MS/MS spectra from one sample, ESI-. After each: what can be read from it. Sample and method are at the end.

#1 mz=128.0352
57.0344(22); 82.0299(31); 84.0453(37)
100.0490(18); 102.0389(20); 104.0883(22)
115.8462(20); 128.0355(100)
Ion formula C5H6NO3-; adduct and structure open. Confidence 0.98. Retention time: 8.8 min. CE 40.
Annotated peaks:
m/z 128.0355 C5H6NO3- (precursor)
m/z 84.0453 C4H6NO- loss of CO2
m/z 82.0299 C4H4NO- loss of CH2O2
m/z 57.0344 C3H5O- loss of C2HNO2

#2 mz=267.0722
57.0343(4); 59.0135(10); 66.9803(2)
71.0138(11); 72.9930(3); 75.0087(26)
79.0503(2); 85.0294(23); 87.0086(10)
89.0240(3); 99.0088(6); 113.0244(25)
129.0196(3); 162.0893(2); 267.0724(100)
Likely formula C9H16O9 ([M-H]-, ion C9H15O9-). Confidence 0.97. Retention time: 8.8 min. CE 40.
Annotated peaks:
m/z 267.0724 C9H15O9- (precursor)
m/z 129.0196 C5H5O4-
m/z 113.0244 C5H5O3-
m/z 99.0088 C4H3O3-
m/z 89.0240 C3H5O3-
m/z 87.0086 C3H3O3-
m/z 85.0294 C4H5O2-
m/z 75.0087 C2H3O3-
m/z 72.9930 C2HO3-
m/z 71.0138 C3H3O2-
m/z 59.0135 C2H3O2-
m/z 57.0343 C3H5O-
Candidates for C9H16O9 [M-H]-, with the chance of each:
O=C(O)C1OC(OCC(O)CO)C(O)C(O)C1O (in silico) (0.06)
O=C(O)C1OC(C(O)C(O)CO)C(O)C(O)C1O (0.05)
O=C(O)C1OC(OC(CO)CO)C(O)C(O)C1O (in silico) (0.04)
not listed (0.85)

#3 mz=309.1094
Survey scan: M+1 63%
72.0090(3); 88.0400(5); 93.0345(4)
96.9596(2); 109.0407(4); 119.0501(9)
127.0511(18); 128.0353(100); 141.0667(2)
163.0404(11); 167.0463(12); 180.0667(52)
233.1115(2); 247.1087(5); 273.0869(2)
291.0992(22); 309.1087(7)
Glutamyltyrosine, C14H18N2O6, [M-H]-, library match (level 2). SMILES NC(CCC(O)=NC(Cc1ccc(O)cc1)C(=O)O)C(=O)O. Class: Organic acids and derivatives / Carboxylic acids and derivatives. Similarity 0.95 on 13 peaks. Retention time: 8.9 min. CE 40.
Annotated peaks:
m/z 309.1087 C14H17N2O6- (precursor)
m/z 291.0992 C14H15N2O5- loss of H2O
m/z 247.1087 C13H15N2O3- loss of CH2O3
m/z 180.0667 C9H10NO3-
m/z 167.0463 C7H7N2O3-
m/z 163.0404 C9H7O3-
m/z 141.0667 C6H9N2O2-
m/z 128.0353 C5H6NO3-
m/z 127.0511 C5H7N2O2-
m/z 119.0501 C8H7O-
m/z 109.0407 C5H5N2O-
m/z 93.0345 C6H5O-

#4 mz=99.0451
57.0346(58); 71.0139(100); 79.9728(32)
Likely formula C5H8O2 ([M-H]-, ion C5H7O2-). Confidence 0.92. Retention time: 8.9 min. CE 40.
Annotated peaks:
m/z 71.0139 C3H3O2- loss of C2H4
m/z 57.0346 C3H5O- loss of C2H2O
Candidates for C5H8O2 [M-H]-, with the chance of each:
Gamma-Valerolactone, CC1CCC(=O)O1 (0.14)
not listed (0.86)

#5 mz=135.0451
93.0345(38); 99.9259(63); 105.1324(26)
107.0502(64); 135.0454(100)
Likely formula C8H8O2 ([M-H]-, ion C8H7O2-). Confidence 0.96. Retention time: 9.0 min. CE 40.
Annotated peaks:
m/z 135.0454 C8H7O2- (precursor)
m/z 107.0502 C7H7O- loss of CO
m/z 93.0345 C6H5O- loss of C2H2O
Candidates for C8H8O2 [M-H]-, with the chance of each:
Phenylacetic acid, O=C(O)Cc1ccccc1 (0.48)
2'-Hydroxyacetophenone, CC(=O)c1ccccc1O (0.06)
not listed (0.46)

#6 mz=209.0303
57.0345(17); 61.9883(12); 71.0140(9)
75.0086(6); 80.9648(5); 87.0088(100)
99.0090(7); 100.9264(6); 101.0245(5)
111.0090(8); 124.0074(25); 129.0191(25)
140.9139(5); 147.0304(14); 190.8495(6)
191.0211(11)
Ion formula C6H9O8-; adduct and structure open. Confidence 1.00. Retention time: 9.0 min. CE 40.
Annotated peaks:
m/z 147.0304 C5H7O5- loss of CH2O3
m/z 129.0191 C5H5O4- loss of CH4O4
m/z 111.0090 C5H3O3- loss of CH6O5
m/z 101.0245 C4H5O3-
m/z 99.0090 C4H3O3-
m/z 87.0088 C3H3O3-
m/z 75.0086 C2H3O3-
m/z 71.0140 C3H3O2-
m/z 57.0345 C3H5O-

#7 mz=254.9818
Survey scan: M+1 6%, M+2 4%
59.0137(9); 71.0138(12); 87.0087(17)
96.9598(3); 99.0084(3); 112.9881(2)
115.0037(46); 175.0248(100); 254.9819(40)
Likely formula C6H8O9S ([M-H]-, ion C6H7O9S-). Confidence 0.99. Retention time: 9.1 min. CE 40.
Annotated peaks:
m/z 254.9819 C6H7O9S- (precursor)
m/z 175.0248 C6H7O6- loss of SO3
m/z 115.0037 C4H3O4-
m/z 87.0087 C3H3O3-
m/z 71.0138 C3H3O2-
m/z 59.0137 C2H3O2-
Candidates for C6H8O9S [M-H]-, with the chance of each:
ascorbic acid 2-sulfate, O=C1OC(C(O)CO)C(O)=C1OS(=O)(=O)O (0.17)
Ascorbic acid 3-sulfate, O=C1OC(C(O)CO)C(OS(=O)(=O)O)=C1O (0.13)
not listed (0.70)

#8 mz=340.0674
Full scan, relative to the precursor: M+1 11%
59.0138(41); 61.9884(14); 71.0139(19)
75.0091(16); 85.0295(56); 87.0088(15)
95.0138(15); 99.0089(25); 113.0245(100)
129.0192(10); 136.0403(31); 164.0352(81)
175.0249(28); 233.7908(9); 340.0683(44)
Ion formula C14H14NO9-; adduct and structure open. Confidence 0.99. Retention time: 9.1 min. CE 40.
Annotated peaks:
m/z 340.0683 C14H14NO9- (precursor)
m/z 175.0249 C6H7O6-
m/z 164.0352 C8H6NO3-
m/z 136.0403 C7H6NO2-
m/z 129.0192 C5H5O4-
m/z 113.0245 C5H5O3-
m/z 99.0089 C4H3O3-
m/z 95.0138 C5H3O2-
m/z 87.0088 C3H3O3-
m/z 85.0295 C4H5O2-
m/z 75.0091 C2H3O3-
m/z 71.0139 C3H3O2-
m/z 59.0138 C2H3O2-

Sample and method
Instrument: Thermo Q Exactive HF-X Orbitrap
Run type: pooled QC
Method: negative ion data-dependent MS/MS
Sample: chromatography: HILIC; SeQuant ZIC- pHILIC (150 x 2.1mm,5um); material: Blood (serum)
Title: Aromatic Microbial Metabolite Hippuric Acid Potentiates Pro-Inflammatory Responses in Macrophages through TLR-MyD88 Signaling and Lipid Remodeling - Non-targeted metabolomics of C57BL/6 mice infected with Escherichia coli
Repository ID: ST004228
